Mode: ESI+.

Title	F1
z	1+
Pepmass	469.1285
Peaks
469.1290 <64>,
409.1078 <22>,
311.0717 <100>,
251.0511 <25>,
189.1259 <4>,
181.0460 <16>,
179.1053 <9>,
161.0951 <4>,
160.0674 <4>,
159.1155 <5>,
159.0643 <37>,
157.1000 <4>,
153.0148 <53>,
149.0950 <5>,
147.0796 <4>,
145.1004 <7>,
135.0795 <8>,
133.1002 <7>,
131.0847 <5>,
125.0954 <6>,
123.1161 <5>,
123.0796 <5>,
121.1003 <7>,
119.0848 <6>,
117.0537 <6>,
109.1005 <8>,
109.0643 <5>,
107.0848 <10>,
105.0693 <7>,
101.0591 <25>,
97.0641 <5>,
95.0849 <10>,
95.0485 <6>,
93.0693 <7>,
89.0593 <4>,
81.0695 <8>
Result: C19H26NaO12+; most likely C19H26O12 as [M+Na]+. No structure assigned. Estimated probability 0.96. tR 462 s.
Peaks:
- 81.0695 C6H9+
- 89.0593 C4H9O2+
- 93.0693 C7H9+
- 95.0485 C6H7O+
- 95.0849 C7H11+
- 97.0641 C6H9O+
- 101.0591 C5H9O2+
- 105.0693 C8H9+
- 107.0848 C8H11+
- 109.0643 C7H9O+
- 109.1005 C8H13+
- 117.0537 C5H9O3+
- 119.0848 C9H11+
- 121.1003 C9H13+
- 123.0796 C8H11O+
- 123.1161 C9H15+
- 125.0954 C8H13O+
- 131.0847 C10H11+
- 133.1002 C10H13+
- 135.0795 C9H11O+
- 145.1004 C11H13+
- 147.0796 C10H11O+
- 149.0950 C10H13O+
- 153.0148 C5H6NaO4+
- 157.1000 C12H13+
- 159.0643 C7H11O4+
- 159.1155 C12H15+
- 161.0951 C11H13O+
- 179.1053 C11H15O2+
- 181.0460 C7H10NaO4+
- 251.0511 C10H12NaO6+
- 311.0717 C12H16NaO8+
- 409.1078 C17H22NaO10+
- 469.1290 precursor

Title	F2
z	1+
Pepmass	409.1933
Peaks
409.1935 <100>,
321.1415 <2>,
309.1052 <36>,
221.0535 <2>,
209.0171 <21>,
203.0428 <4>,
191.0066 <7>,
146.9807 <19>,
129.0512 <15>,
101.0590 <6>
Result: Level 3: related to the [M+Na]+ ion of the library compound, CCCCOCCOP(=O)(OCCOCCCC)OCCOCCC(C)O, with -C2H4 (-28.0313 Da). 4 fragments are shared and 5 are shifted. Likely C16H35O8P, observed as [M+Na]+. The formula is firmer than the structure. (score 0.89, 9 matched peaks). tR 479 s.
Peaks:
- 129.0512 C4H10NaO3+
- 146.9807 C2H5NaO4P+
- 191.0066 C4H9NaO5P+
- 203.0428 C6H13NaO4P+
- 209.0171 C4H11NaO6P+
- 221.0535 C6H15NaO5P+
- 309.1052 C10H23NaO7P+
- 321.1415 C12H27NaO6P+
- 409.1935 precursor

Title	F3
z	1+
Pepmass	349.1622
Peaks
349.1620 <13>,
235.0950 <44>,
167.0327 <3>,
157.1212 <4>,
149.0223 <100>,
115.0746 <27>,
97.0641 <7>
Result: Composition C19H25O6+; not identified further. Estimated probability 0.99. tR 480 s.
Peaks:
- 97.0641 C6H9O+
- 115.0746 C6H11O2+
- 149.0223 C8H5O3+
- 235.0950 C13H15O4+
- 349.1620 precursor

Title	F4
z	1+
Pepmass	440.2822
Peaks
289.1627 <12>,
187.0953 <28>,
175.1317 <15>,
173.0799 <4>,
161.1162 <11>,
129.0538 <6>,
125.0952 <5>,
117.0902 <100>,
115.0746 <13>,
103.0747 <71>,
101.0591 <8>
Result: C20H42NO9+; most likely C20H38O9 as [M+NH4]+. No structure assigned. Estimated probability 0.96. tR 482 s.
Peaks:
- 101.0591 C5H9O2+
- 103.0747 C5H11O2+
- 115.0746 C6H11O2+
- 117.0902 C6H13O2+
- 125.0952 C8H13O+
- 129.0538 C6H9O3+
- 161.1162 C8H17O3+
- 173.0799 C8H13O4+
- 175.1317 C9H19O3+
- 187.0953 C9H15O4+

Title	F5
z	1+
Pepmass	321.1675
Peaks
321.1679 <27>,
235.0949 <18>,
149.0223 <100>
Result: Tentative composition C18H25O5+. Estimated probability 0.83. tR 467 s.
Candidates, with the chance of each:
- bis(3-hydroxy-2,2-dimethylpropyl) benzene-1,2-dicarboxylate, CC(C)(CO)COC(=O)c1ccccc1C(=O)OCC(C)(C)CO as [M+H-H2O]+: 6%
- O=C1OCCCCCOCCCCCOC(=O)c2ccccc21 as [M+H]+ (in silico): 4%
- not listed: 90%
Peaks:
- 149.0223 C8H5O3+
- 235.0949 C13H15O4+
- 321.1679 precursor

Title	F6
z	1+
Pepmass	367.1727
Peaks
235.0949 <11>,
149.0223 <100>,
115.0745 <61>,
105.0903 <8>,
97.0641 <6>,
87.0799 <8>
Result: C19H27O7+; most likely C19H26O7 as [M+H]+. No structure assigned. Estimated probability 0.95. tR 481 s.
Peaks:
- 87.0799 C5H11O+
- 97.0641 C6H9O+
- 105.0903 C5H13O2+
- 115.0745 C6H11O2+
- 149.0223 C8H5O3+
- 235.0949 C13H15O4+

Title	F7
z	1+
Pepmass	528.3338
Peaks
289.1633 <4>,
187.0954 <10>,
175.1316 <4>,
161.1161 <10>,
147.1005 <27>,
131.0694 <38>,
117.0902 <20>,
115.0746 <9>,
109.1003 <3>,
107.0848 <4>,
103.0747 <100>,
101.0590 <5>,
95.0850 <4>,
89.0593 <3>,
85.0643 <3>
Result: C24H50NO11+; most likely C24H46O11 as [M+NH4]+. No structure assigned. Estimated probability 0.93. tR 483 s.
Peaks:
- 101.0590 C5H9O2+
- 103.0747 C5H11O2+
- 115.0746 C6H11O2+
- 117.0902 C6H13O2+
- 131.0694 C6H11O3+
- 147.1005 C7H15O3+
- 161.1161 C8H17O3+
- 175.1316 C9H19O3+
- 187.0954 C9H15O4+

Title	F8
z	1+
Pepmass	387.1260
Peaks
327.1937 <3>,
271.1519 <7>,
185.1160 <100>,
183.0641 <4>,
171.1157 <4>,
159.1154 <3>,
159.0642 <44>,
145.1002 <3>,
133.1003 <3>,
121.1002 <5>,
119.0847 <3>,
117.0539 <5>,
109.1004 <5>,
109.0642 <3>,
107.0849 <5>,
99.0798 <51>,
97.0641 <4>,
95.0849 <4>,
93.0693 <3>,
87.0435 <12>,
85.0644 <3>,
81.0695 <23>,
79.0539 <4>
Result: C17H23O10+ fits the precursor and fragments; [M+H]+ of C17H22O10. Structure not assigned. tR 463 s.
Peaks:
- 79.0539 C6H7+
- 81.0695 C6H9+
- 87.0435 C4H7O2+
- 95.0849 C7H11+
- 99.0798 C6H11O+
- 107.0849 C8H11+
- 109.1004 C8H13+
- 117.0539 C5H9O3+
- 121.1002 C9H13+
- 159.0642 C7H11O4+
- 185.1160 C10H17O3+
- 271.1519 C14H23O5+

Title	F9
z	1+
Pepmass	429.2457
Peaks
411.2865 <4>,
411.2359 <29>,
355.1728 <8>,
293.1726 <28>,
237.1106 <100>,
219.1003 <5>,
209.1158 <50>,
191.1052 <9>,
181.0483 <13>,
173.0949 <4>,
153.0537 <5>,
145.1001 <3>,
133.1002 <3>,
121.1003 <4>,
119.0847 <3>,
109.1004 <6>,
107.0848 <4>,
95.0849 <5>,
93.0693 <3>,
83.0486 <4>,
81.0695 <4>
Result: Composition C22H37O8+; not identified further. Estimated probability 0.97. tR 477 s.
Peaks:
- 81.0695 C6H9+
- 83.0486 C5H7O+
- 95.0849 C7H11+
- 107.0848 C8H11+
- 109.1004 C8H13+
- 153.0537 C8H9O3+
- 181.0483 C9H9O4+
- 191.1052 C12H15O2+
- 209.1158 C12H17O3+
- 219.1003 C13H15O3+
- 237.1106 C13H17O4+
- 293.1726 C17H25O4+
- 355.1728 C18H27O7+
- 411.2359 C22H35O7+

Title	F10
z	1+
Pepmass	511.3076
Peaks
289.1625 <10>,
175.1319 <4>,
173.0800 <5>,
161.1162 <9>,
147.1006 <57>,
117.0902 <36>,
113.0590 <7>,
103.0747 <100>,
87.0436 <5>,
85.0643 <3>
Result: C24H47O11+; most likely C24H46O11 as [M+H]+. No structure assigned. Estimated probability 0.86. tR 478 s.
Peaks:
- 87.0436 C4H7O2+
- 103.0747 C5H11O2+
- 113.0590 C6H9O2+
- 117.0902 C6H13O2+
- 147.1006 C7H15O3+
- 161.1162 C8H17O3+
- 173.0800 C8H13O4+
- 175.1319 C9H19O3+
- 289.1625 C14H25O6+

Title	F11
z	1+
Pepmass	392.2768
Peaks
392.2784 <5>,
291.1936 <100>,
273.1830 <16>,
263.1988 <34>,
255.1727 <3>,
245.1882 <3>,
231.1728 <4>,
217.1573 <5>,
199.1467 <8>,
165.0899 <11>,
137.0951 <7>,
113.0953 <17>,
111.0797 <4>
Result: Tentative composition C23H38NO4+. Estimated probability 0.65. tR 473 s.
Peaks:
- 113.0953 C7H13O+
- 137.0951 C9H13O+
- 165.0899 C10H13O2+
- 199.1467 C15H19+
- 217.1573 C15H21O+
- 263.1988 C17H27O2+
- 273.1830 C18H25O2+
- 291.1936 C18H27O3+
- 392.2784 precursor

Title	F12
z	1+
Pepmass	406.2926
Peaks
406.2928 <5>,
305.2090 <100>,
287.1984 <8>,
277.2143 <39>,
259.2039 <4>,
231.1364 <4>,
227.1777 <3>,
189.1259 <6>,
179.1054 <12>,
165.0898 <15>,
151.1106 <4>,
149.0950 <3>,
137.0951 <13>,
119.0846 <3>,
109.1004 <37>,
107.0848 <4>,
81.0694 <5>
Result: Composition C24H40NO4+; not identified further. Estimated probability 0.94. tR 476 s.
Peaks:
- 81.0694 C6H9+
- 107.0848 C8H11+
- 109.1004 C8H13+
- 137.0951 C9H13O+
- 151.1106 C10H15O+
- 165.0898 C10H13O2+
- 179.1054 C11H15O2+
- 189.1259 C13H17O+
- 231.1364 C15H19O2+
- 259.2039 C18H27O+
- 277.2143 C18H29O2+
- 287.1984 C19H27O2+
- 305.2090 C19H29O3+
- 406.2928 precursor

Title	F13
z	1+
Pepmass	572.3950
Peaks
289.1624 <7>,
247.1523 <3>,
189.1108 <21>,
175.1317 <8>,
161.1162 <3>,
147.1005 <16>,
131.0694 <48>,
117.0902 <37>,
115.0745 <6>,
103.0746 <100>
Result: C27H58NO11+; most likely C27H54O11 as [M+NH4]+. No structure assigned. Estimated probability 0.94. tR 479 s.
Candidates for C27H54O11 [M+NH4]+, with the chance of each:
- CC(O)COC(C)COC(C)COC(C)COC(C)COC(C)COC(C)COC(C)COC(C)C(=O)O (in silico): 21%
- CC(O)COC(C)COC(C)COC(C)C(=O)OC(C)COC(C)COC(C)COC(C)COC(C)CO: 6%
- CC(O)COC(C)COC(C)COC(C)COC(C)COC(C)COC(C)COC(C)COCCC(=O)O: 4%
- not listed: 69%
Peaks:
- 103.0746 C5H11O2+
- 115.0745 C6H11O2+
- 117.0902 C6H13O2+
- 131.0694 C6H11O3+
- 147.1005 C7H15O3+
- 175.1317 C9H19O3+
- 189.1108 C9H17O4+
- 289.1624 C14H25O6+

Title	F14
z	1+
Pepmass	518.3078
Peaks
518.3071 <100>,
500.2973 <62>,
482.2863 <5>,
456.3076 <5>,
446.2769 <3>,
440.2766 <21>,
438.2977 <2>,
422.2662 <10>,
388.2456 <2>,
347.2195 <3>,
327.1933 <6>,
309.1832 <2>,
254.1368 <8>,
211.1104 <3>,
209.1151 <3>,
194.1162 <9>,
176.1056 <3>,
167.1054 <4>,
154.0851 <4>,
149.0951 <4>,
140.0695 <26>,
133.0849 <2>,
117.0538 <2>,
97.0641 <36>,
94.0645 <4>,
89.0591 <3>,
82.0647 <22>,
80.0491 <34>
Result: Composition C29H44NO7+; not identified further. Estimated probability 0.98. tR 475 s.
Peaks:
- 80.0491 C5H6N+
- 82.0647 C5H8N+
- 94.0645 C6H8N+
- 97.0641 C6H9O+
- 140.0695 C7H10NO2+
- 149.0951 C10H13O+
- 154.0851 C8H12NO2+
- 167.1054 C10H15O2+
- 176.1056 C11H14NO+
- 194.1162 C11H16NO2+
- 209.1151 C12H17O3+
- 211.1104 C15H15O+
- 254.1368 C13H20NO4+
- 327.1933 C21H27O3+
- 347.2195 C21H31O4+
- 422.2662 C27H36NO3+
- 440.2766 C27H38NO4+
- 456.3076 C28H42NO4+
- 482.2863 C29H40NO5+
- 500.2973 C29H42NO6+
- 518.3071 precursor

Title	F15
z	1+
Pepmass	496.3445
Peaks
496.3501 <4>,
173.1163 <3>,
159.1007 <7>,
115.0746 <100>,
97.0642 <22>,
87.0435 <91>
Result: C24H50NO9+; most likely C24H46O9 as [M+NH4]+. No structure assigned. Estimated probability 0.95. tR 484 s.
Peaks:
- 87.0435 C4H7O2+
- 97.0642 C6H9O+
- 115.0746 C6H11O2+
- 159.1007 C8H15O3+
- 496.3501 precursor

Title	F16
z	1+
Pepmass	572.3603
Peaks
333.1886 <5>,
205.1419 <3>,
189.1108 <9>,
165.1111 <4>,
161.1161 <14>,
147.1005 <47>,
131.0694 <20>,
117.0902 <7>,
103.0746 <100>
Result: C26H54NO12+; most likely C26H50O12 as [M+NH4]+. No structure assigned. Estimated probability 0.98. tR 476 s.
Candidates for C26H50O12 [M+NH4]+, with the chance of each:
- C#CCOCCOCCOCCOCCOCCOCCOCCOCCOCCOCCOCCOC: 12%
- not listed: 88%
Peaks:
- 103.0746 C5H11O2+
- 117.0902 C6H13O2+
- 131.0694 C6H11O3+
- 147.1005 C7H15O3+
- 161.1161 C8H17O3+
- 189.1108 C9H17O4+

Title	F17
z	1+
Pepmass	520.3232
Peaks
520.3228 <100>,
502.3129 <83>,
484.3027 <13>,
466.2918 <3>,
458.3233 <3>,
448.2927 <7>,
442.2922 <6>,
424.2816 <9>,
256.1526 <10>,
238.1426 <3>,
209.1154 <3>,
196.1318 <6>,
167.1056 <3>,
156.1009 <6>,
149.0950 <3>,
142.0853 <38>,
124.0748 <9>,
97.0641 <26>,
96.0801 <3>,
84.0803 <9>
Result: Composition C29H46NO7+; not identified further. Estimated probability 0.93. tR 483 s.
Peaks:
- 84.0803 C5H10N+
- 97.0641 C6H9O+
- 124.0748 C7H10NO+
- 142.0853 C7H12NO2+
- 149.0950 C10H13O+
- 156.1009 C8H14NO2+
- 196.1318 C11H18NO2+
- 256.1526 C13H22NO4+
- 424.2816 C27H38NO3+
- 442.2922 C27H40NO4+
- 484.3027 C29H42NO5+
- 502.3129 C29H44NO6+
- 520.3228 precursor

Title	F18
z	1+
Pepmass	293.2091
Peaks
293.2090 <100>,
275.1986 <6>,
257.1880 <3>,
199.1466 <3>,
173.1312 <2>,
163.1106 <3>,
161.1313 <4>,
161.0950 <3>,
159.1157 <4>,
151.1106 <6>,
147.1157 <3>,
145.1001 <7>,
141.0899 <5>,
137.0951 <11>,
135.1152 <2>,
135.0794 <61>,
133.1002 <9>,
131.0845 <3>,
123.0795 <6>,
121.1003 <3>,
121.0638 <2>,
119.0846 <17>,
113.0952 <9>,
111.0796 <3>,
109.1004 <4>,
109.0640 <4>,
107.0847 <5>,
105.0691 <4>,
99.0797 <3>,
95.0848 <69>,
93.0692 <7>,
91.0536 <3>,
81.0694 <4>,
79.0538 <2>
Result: Composition C18H29O3+; not identified further. Estimated probability 1.00. tR 462 s.
Peaks:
- 81.0694 C6H9+
- 91.0536 C7H7+
- 93.0692 C7H9+
- 95.0848 C7H11+
- 99.0797 C6H11O+
- 105.0691 C8H9+
- 107.0847 C8H11+
- 109.0640 C7H9O+
- 109.1004 C8H13+
- 113.0952 C7H13O+
- 119.0846 C9H11+
- 121.1003 C9H13+
- 123.0795 C8H11O+
- 133.1002 C10H13+
- 135.0794 C9H11O+
- 137.0951 C9H13O+
- 141.0899 C8H13O2+
- 145.1001 C11H13+
- 151.1106 C10H15O+
- 159.1157 C12H15+
- 161.0950 C11H13O+
- 161.1313 C12H17+
- 163.1106 C11H15O+
- 199.1466 C15H19+
- 275.1986 C18H27O2+
- 293.2090 precursor

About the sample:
Source given for the study: environmental samples
MS platform: Q Exactive
Preparation in this study: PPL solid-phase extraction of seawater and aerosol samples, methanol elution, LC-MS on Q Exactive.
Extract: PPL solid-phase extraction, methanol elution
Time: bloom 2B
Title: IIN - MART2018 Sea Spray Aerosol
MassIVE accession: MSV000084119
